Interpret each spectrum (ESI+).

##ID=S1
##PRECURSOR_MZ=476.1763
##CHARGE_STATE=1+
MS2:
91.0548 <32>
93.0705 <61> [C7H9+]
103.0547 <46> [C8H7+]
121.0650 <999> [C8H9O+]
138.0914 <282> [C8H12NO+]
Assignment: Composition C20H30NO12+; not identified further. Confidence 1.00. Energy setting: 27.5.

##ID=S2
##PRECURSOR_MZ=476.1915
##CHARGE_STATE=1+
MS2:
89.0392 <33>
91.0548 <44> [C7H7+]
93.0705 <78> [C7H9+]
103.0547 <52> [C8H7+]
117.0338 <166> [C8H5O+]
121.0651 <458> [C8H9O+]
145.0285 <539> [C9H5O2+]
149.0598 <58> [C9H9O2+]
177.0547 <999> [C10H9O3+]
178.0581 <37>
314.1385 <766> [C18H20NO4+ loss of C6H10O5]
315.1421 <45>
Assignment: Composition C24H30NO9+; not identified further. Class: Organooxygen compounds. Confidence 1.00. Energy setting: 27.5.

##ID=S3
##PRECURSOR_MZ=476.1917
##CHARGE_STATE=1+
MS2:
69.0343 <35>
85.0291 <74> [C4H5O2+]
89.0392 <43> [C7H5+]
91.0549 <42> [C7H7+]
93.0705 <54> [C7H9+]
103.0545 <38>
117.0339 <166> [C8H5O+]
121.0651 <378> [C8H9O+]
145.0285 <515> [C9H5O2+]
149.0598 <43> [C9H9O2+]
177.0547 <999> [C10H9O3+]
178.0580 <32>
314.1386 <757> [C18H20NO4+ loss of C6H10O5]
315.1419 <45>
Assignment: Likely formula C24H29NO9 ([M+H]+, ion C24H30NO9+). Confidence 0.98. Energy setting: 27.5.
Structure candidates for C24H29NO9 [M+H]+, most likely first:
  COc1cc(C=CC(=O)NCCc2ccc(O)cc2)ccc1OC1OC(CO)C(O)C(O)C1O 0.47
  N-feruloyl tyramine-4-O-glucoside, COc1cc(C=CC(=O)NCCc2ccc(OC3OC(CO)C(O)C(O)C3O)cc2)ccc1O 0.30
  other 0.23

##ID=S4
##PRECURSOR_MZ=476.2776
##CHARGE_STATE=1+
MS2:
55.0552 <74> [C4H7+]
57.0344 <75> [C3H5O+]
67.0551 <309> [C5H7+]
69.0707 <75> [C5H9+]
79.0549 <161> [C6H7+]
81.0706 <297> [C6H9+]
83.0863 <31>
91.0549 <76> [C7H7+]
93.0704 <176> [C7H9+]
95.0861 <204> [C7H11+]
105.0703 <55> [C8H9+]
107.0859 <82> [C8H11+]
109.1015 <70> [C8H13+]
119.0857 <39>
121.1015 <64> [C9H13+]
135.1169 <31>
335.2580 <999> [C21H35O3+ loss of C2H8NO4P]
336.2610 <69>
Assignment: Level 3: LPE 18:3 | C23H42NO7P | [M+H]+. The chain is known only by its carbons and double bonds. Energy setting: 27.5.

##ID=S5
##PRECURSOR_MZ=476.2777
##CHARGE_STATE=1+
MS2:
55.0551 <86> [C4H7+]
62.0610 <336> [C2H8NO+]
67.0551 <306> [C5H7+]
69.0707 <130> [C5H9+]
79.0549 <230> [C6H7+]
81.0706 <266> [C6H9+]
91.0549 <115> [C7H7+]
93.0705 <251> [C7H9+]
95.0862 <204> [C7H11+]
98.9846 <120> [H4O4P+]
105.0705 <129> [C8H9+]
107.0860 <95> [C8H11+]
109.1015 <84> [C8H13+]
119.0858 <51> [C9H11+]
121.1015 <106> [C9H13+]
131.0854 <42> [C10H11+]
133.1012 <42> [C10H13+]
261.2217 <85> [C18H29O+]
304.2625 <117>
335.2585 <999> [C21H35O3+ loss of C2H8NO4P]
336.2610 <58>
458.3981 <84>
Assignment: LPE 18:3, C23H42NO7P, [M+H]+; lysophosphatidylethanolamine by its class-specific fragments. Energy setting: 27.5.

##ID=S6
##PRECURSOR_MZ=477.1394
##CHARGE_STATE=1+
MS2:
198.0679 <42>
226.0620 <35>
254.0574 <233> [C15H10O4+•]
281.0444 <44> [C16H9O5+ loss of C7H16O6]
282.0523 <115> [C16H10O5+•]
299.0551 <70> [C16H11O6+ loss of C7H14O5]
300.0627 <87>
315.0862 <999> [C17H15O6+ loss of C6H10O5]
316.0894 <57>
Assignment: linaroside, COc1ccc(-c2cc(=O)c3c(O)c(OC)c(OC4OC(CO)C(O)C(O)C4O)cc3o2)cc1 or a close isomer (C23H24O11, [M+H]+). Confidence 0.97. Energy setting: 27.5.

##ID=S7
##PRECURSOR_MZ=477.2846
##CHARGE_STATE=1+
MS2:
55.0551 <760> [C4H7+]
67.0551 <739> [C5H7+]
79.0549 <858> [C6H7+]
81.0342 <595> [C5H5O+]
81.0705 <610> [C6H9+]
83.0863 <487> [C6H11+]
91.0548 <567> [C7H7+]
93.0704 <378> [C7H9+]
95.0498 <422> [C6H7O+]
95.0860 <311> [C7H11+]
97.1017 <580> [C7H13+]
105.0703 <456> [C8H9+]
107.0496 <468> [C7H7O+]
107.0860 <410> [C8H11+]
119.0859 <290> [C9H11+]
121.0651 <410> [C8H9O+]
125.0962 <425> [C8H13O+]
193.1226 <369> [C12H17O2+]
367.2265 <553> [C24H31O3+ loss of C3H10O4]
385.2371 <999> [C24H33O4+ loss of C3H8O3]
459.2748 <581> [C27H39O6+ loss of H2O]
477.2849 <551> [C27H41O7+ precursor]
Assignment: Composition C27H41O7+; not identified further. Confidence 0.95. Energy setting: 27.5.

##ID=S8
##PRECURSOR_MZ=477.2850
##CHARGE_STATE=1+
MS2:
55.0551 <747> [C4H7+]
67.0551 <703> [C5H7+]
79.0550 <775> [C6H7+]
81.0342 <523> [C5H5O+]
81.0706 <655> [C6H9+]
83.0862 <392> [C6H11+]
91.0549 <603> [C7H7+]
93.0705 <416> [C7H9+]
95.0497 <327> [C6H7O+]
95.0862 <295> [C7H11+]
97.1018 <522> [C7H13+]
105.0704 <360> [C8H9+]
107.0496 <426> [C7H7O+]
107.0860 <371> [C8H11+]
121.0650 <303> [C8H9O+]
125.0963 <448> [C8H13O+]
189.1121 <275> [C9H17O4+]
193.1223 <316> [C12H17O2+]
367.2270 <559> [C24H31O3+ loss of C3H10O4]
385.2372 <999> [C24H33O4+ loss of C3H8O3]
459.2740 <622> [C27H39O6+ loss of H2O]
477.2842 <481> [C27H41O7+ precursor]
Assignment: Composition C27H41O7+; not identified further. Confidence 0.95. Energy setting: 27.5.

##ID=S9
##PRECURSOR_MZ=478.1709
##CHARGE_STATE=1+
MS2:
85.0291 <45> [C4H5O2+]
89.0391 <53> [C7H5+]
91.0548 <46> [C7H7+]
117.0337 <71> [C8H5O+]
135.0442 <148> [C8H7O2+]
137.0597 <185> [C8H9O2+]
145.0285 <121> [C9H5O2+]
154.0863 <90> [C8H12NO2+]
163.0390 <999> [C9H7O3+]
164.0426 <33>
316.1164 <263> [C14H20O8+•]
Assignment: Composition C23H28NO10+; not identified further. Confidence 1.00. Energy setting: 27.5.

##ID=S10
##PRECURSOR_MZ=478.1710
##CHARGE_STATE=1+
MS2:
85.0291 <49> [C4H5O2+]
89.0392 <53> [C7H5+]
91.0548 <36>
117.0338 <68> [C8H5O+]
135.0442 <149> [C8H7O2+]
137.0598 <95> [C8H9O2+]
145.0285 <118> [C9H5O2+]
153.0182 <37>
154.0863 <58> [C8H12NO2+]
163.0390 <999> [C9H7O3+]
164.0423 <32>
316.1179 <130> [C17H18NO5+ loss of C6H10O5]
Assignment: Likely formula C23H27NO10 ([M+H]+, ion C23H28NO10+). Confidence 0.98. Energy setting: 27.5.
Structure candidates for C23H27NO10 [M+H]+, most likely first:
  O=C(C=Cc1ccc(O)c(O)c1)NCCc1ccc(OC2OC(CO)C(O)C(O)C2O)c(O)c1 (in silico) 0.09
  O=C(C=Cc1ccc(O)c(OC2OC(CO)C(O)C(O)C2O)c1)NCCc1ccc(O)c(O)c1 (in silico) 0.07
  O=C(C=Cc1ccc(OC2OC(CO)C(O)C(O)C2O)c(O)c1)NCCc1ccc(O)c(O)c1 (in silico) 0.03
  other 0.81

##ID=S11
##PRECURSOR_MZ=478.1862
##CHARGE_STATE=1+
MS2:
91.0548 <219> [C7H7+]
93.0705 <228> [C7H9+]
103.0548 <232> [C8H7+]
121.0651 <999> [C8H9O+]
130.0415 <170> [C9H6O+•]
131.0494 <108> [C9H7O+]
133.0286 <169> [C8H5O2+]
137.0598 <222> [C8H9O2+]
147.0442 <267> [C9H7O2+]
149.0599 <171> [C9H9O2+]
150.0676 <258> [C9H10O2+•]
161.0598 <216> [C10H9O2+]
162.0677 <648> [C10H10O2+•]
163.0392 <154> [C9H7O3+]
177.0546 <146> [C10H9O3+]
187.0392 <128> [C11H7O3+]
291.0653 <138> [C18H11O4+ loss of C9H17NO3]
298.1075 <155> [C17H16NO4+ loss of C10H12O3]
311.0914 <105> [C18H15O5+ loss of C9H13NO2]
323.0913 <414> [C19H15O5+ loss of C8H13NO2]
341.1020 <388> [C19H17O6+ loss of C8H11NO]
478.1863 <647> [C27H28NO7+ precursor]
Assignment: Likely formula C27H27NO7 ([M+H]+, ion C27H28NO7+). Confidence 0.94. Energy setting: 27.5.
Structure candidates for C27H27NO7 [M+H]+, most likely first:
  COc1cc(C2Oc3ccc(C=CC(=O)NCCc4ccc(O)cc4)cc3OC2CO)ccc1O 0.44
  COc1cc(C2Oc3cc(C=CC(=O)NCCc4ccc(O)cc4)ccc3OC2CO)ccc1O (in silico) 0.09
  other 0.47

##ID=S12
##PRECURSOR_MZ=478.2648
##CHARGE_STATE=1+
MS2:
55.0552 <425> [C4H7+]
57.0343 <278> [C3H5O+]
67.0551 <386> [C5H7+]
69.0343 <869> [C4H5O+]
69.0706 <207> [C5H9+]
79.0550 <395> [C6H7+]
81.0341 <229> [C5H5O+]
81.0706 <440> [C6H9+]
85.0291 <926> [C4H5O2+]
87.0447 <537> [C4H7O2+]
91.0549 <420> [C7H7+]
93.0704 <497> [C7H9+]
97.0290 <616> [C5H5O2+]
107.0860 <824> [C8H11+]
115.0394 <847> [C5H7O3+]
121.1016 <519> [C9H13+]
123.1172 <423> [C9H15+]
133.0498 <999> [C5H9O4+]
149.1325 <930> [C11H17+]
303.0500 <933>
386.2394 <470> [C16H36NO9+ loss of C6H4O]
460.2773 <232>
Assignment: Composition C22H40NO10+; not identified further. Confidence 0.99. Energy setting: 27.5.

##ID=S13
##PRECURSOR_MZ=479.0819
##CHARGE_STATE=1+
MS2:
73.0292 <32> [C3H5O2+]
85.0291 <97> [C4H5O2+]
113.0238 <46> [C5H5O3+]
137.0234 <39> [C7H5O3+]
153.0184 <51> [C7H5O4+]
229.0498 <52> [C13H9O4+]
303.0499 <999> [C15H11O7+ loss of C6H8O6]
304.0534 <48>
Assignment: [M+H]+ of Quercetin-3-O-glucuronide (C21H18O13); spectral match. O=C(O)C1OC(Oc2c(-c3ccc(O)c(O)c3)oc3cc(O)cc(O)c3c2=O)C(O)C(O)C1O No standard was run, so an isomer is possible. Energy setting: 27.5.

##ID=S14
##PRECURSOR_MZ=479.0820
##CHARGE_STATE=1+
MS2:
85.0291 <90> [C4H5O2+]
113.0237 <34> [C5H5O3+]
153.0182 <43> [C7H5O4+]
229.0500 <46> [C13H9O4+]
303.0498 <999> [C15H11O7+ loss of C6H8O6]
304.0528 <63>
Assignment: Level 2: Quercetin-3-O-glucuronide | C21H18O13 | [M+H]+ | c1(O)cc(O)cc2oc(-c3ccc(O)c(O)c3)c(OC3OC(C(=O)O)C(O)C(O)C3O)c(=O)c12 A positional isomer or stereoisomer could give the same spectrum. Energy setting: 27.5.

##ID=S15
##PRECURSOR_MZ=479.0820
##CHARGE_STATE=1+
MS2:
79.0185 <58> [C5H3O+]
95.0497 <39>
125.0235 <32>
143.0340 <66> [C6H7O4+]
153.0182 <999> [C7H5O4+]
309.0603 <221> [C14H13O8+ loss of C7H6O5]
Assignment: Composition C21H19O13+; not identified further. Confidence 1.00. Energy setting: 27.5.

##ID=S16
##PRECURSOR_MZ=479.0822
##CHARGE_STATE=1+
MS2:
53.0395 <124> [C4H5+]
55.0188 <187> [C3H3O+]
69.0343 <223> [C4H5O+]
81.0342 <314> [C5H5O+]
99.0446 <127> [C5H7O2+]
109.0288 <326> [C6H5O2+]
127.0392 <320> [C6H7O3+]
153.0184 <742> [C7H5O4+]
191.0338 <169> [C10H7O4+]
207.0289 <393> [C10H7O5+]
218.0212 <277> [C11H6O5+•]
219.0289 <232> [C11H7O5+]
221.0082 <183>
233.0443 <134> [C12H9O5+]
235.0238 <999> [C11H7O6+]
247.0238 <207> [C12H7O6+]
275.0187 <329> [C13H7O7+]
289.0342 <362> [C14H9O7+ loss of C7H10O6]
303.0133 <104>
309.0605 <172> [C14H13O8+ loss of C7H6O5]
451.0881 <124> [C20H19O12+ loss of CO]
479.0821 <208> [C21H19O13+ precursor]
Assignment: Composition C21H19O13+; not identified further. Confidence 0.96. Energy setting: 27.5.

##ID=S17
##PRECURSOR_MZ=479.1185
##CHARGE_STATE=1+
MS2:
85.0291 <46> [C4H5O2+]
228.0418 <38>
274.0474 <58>
301.0344 <153> [C15H9O7+ loss of C7H14O5]
302.0421 <619> [C15H10O7+•]
303.0457 <36>
317.0655 <999> [C16H13O7+ loss of C6H10O5]
318.0691 <59>
479.1187 <229> [C22H23O12+ precursor]
Assignment: Composition C22H23O12+; not identified further. Confidence 1.00. Energy setting: 27.5.

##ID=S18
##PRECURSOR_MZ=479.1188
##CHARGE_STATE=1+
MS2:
274.0471 <56>
301.0344 <125> [C15H9O7+ loss of C7H14O5]
302.0421 <545> [C15H10O7+•]
303.0478 <44>
317.0655 <999> [C16H13O7+ loss of C6H10O5]
318.0690 <51>
479.1177 <92> [C22H23O12+ precursor]
Assignment: Composition C22H23O12+; not identified further. Class: Flavonoids. Confidence 1.00. Energy setting: 27.5.

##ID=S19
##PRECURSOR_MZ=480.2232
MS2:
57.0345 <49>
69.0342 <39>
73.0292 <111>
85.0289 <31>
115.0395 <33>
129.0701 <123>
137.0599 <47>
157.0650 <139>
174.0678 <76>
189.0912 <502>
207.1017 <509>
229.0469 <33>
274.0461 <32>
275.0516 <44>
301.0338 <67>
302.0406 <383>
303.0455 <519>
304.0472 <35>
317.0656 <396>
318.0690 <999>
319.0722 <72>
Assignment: No annotation. Energy setting: 27.5.

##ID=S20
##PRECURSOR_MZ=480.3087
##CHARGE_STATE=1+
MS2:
55.0552 <152> [C4H7+]
57.0344 <84> [C3H5O+]
57.0708 <76> [C4H9+]
67.0551 <128> [C5H7+]
69.0707 <233> [C5H9+]
71.0864 <38>
79.0549 <59> [C6H7+]
81.0706 <138> [C6H9+]
83.0862 <161> [C6H11+]
93.0705 <77> [C7H9+]
95.0861 <119> [C7H11+]
97.1017 <88> [C7H13+]
107.0859 <46> [C8H11+]
109.1015 <53> [C8H13+]
121.1014 <62> [C9H13+]
135.1169 <48> [C10H15+]
339.2894 <999> [C21H39O3+ loss of C2H8NO4P]
340.2928 <68>
Assignment: [M+H]+ of LPE 18:1, C23H46NO7P (rule-based lipid annotation). The chain is known only by its carbons and double bonds. Energy setting: 27.5.

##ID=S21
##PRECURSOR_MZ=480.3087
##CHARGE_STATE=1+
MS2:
55.0551 <122> [C4H7+]
57.0344 <79> [C3H5O+]
57.0707 <72> [C4H9+]
67.0551 <107> [C5H7+]
69.0707 <193> [C5H9+]
79.0550 <43> [C6H7+]
81.0706 <112> [C6H9+]
83.0862 <127> [C6H11+]
93.0704 <58> [C7H9+]
95.0861 <113> [C7H11+]
97.1017 <76> [C7H13+]
107.0859 <45> [C8H11+]
109.1016 <55> [C8H13+]
121.1015 <55> [C9H13+]
135.1171 <45> [C10H15+]
339.2894 <999> [C21H39O3+ loss of C2H8NO4P]
340.2932 <63>
Assignment: Fragments are those of a lysophosphatidylethanolamine. Mass fits LPE 18:1, C23H46NO7P, as [M+H]+. The chain is known only by its carbons and double bonds. Energy setting: 27.5.

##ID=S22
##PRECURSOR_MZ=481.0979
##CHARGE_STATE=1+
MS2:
97.0289 <52> [C5H5O2+]
103.0546 <32>
145.0285 <82> [C9H5O2+]
147.0441 <83> [C9H7O2+]
177.0547 <93> [C10H9O3+]
187.0391 <192> [C11H7O3+]
203.0340 <33>
215.0339 <187> [C12H7O4+]
231.0289 <142> [C12H7O5+]
259.0239 <233> [C13H7O6+]
277.0343 <999> [C13H9O7+]
278.0377 <48>
Assignment: Likely formula C21H20O13 ([M+H]+, ion C21H21O13+). Confidence 0.98. Energy setting: 27.5.

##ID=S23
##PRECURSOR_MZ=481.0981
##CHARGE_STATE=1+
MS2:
69.0344 <41> [C4H5O+]
85.0291 <108> [C4H5O2+]
97.0290 <42> [C5H5O2+]
137.0237 <32> [C7H5O3+]
153.0184 <114> [C7H5O4+]
165.0182 <41> [C8H5O4+]
217.0495 <40> [C12H9O4+]
245.0444 <58> [C13H9O5+]
273.0388 <56> [C14H9O6+]
319.0449 <999> [C15H11O8+ loss of C6H10O5]
320.0479 <47>
Assignment: [M+H]+ of Myricetin-3-O-galactoside (C21H20O13); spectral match. O=c1c(OC2OC(CO)C(O)C(O)C2O)c(-c2cc(O)c(O)c(O)c2)oc2cc(O)cc(O)c12 Stereochemistry is not determined. Energy setting: 27.5.

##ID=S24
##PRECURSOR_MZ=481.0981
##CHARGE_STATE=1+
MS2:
69.0344 <94> [C4H5O+]
81.0342 <34> [C5H5O+]
85.0291 <177> [C4H5O2+]
97.0290 <73> [C5H5O2+]
109.0289 <32> [C6H5O2+]
127.0392 <49> [C6H7O3+]
153.0183 <254> [C7H5O4+]
165.0185 <38> [C8H5O4+]
167.0340 <129>
217.0500 <48> [C12H9O4+]
245.0444 <57> [C13H9O5+]
273.0394 <59> [C14H9O6+]
319.0449 <999> [C15H11O8+ loss of C6H10O5]
320.0479 <53>
Assignment: [M+H]+, C21H20O13, O=c1c(OC2OC(CO)C(O)C(O)C2O)c(-c2cc(O)c(O)c(O)c2)oc2cc(O)cc(O)c12, Myricetin-3-O-galactoside [level 2] A positional isomer or stereoisomer could give the same spectrum. Energy setting: 27.5.

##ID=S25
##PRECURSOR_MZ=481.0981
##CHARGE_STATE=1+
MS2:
123.0444 <57> [C7H7O2+]
133.0286 <41> [C8H5O2+]
151.0391 <100> [C8H7O3+]
169.0133 <342> [C7H5O5+]
319.0449 <999> [C15H11O8+ loss of C6H10O5]
320.0479 <62>
Assignment: Likely formula C21H20O13 ([M+H]+, ion C21H21O13+). Class: Flavonoids. Confidence 0.98. Energy setting: 27.5.

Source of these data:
Source given for the study: Persicaria chinensis
Instrument: Q Exactive
Study: Reference metabolome of Persicaria chinensis, several tissues, redundant spectra removed
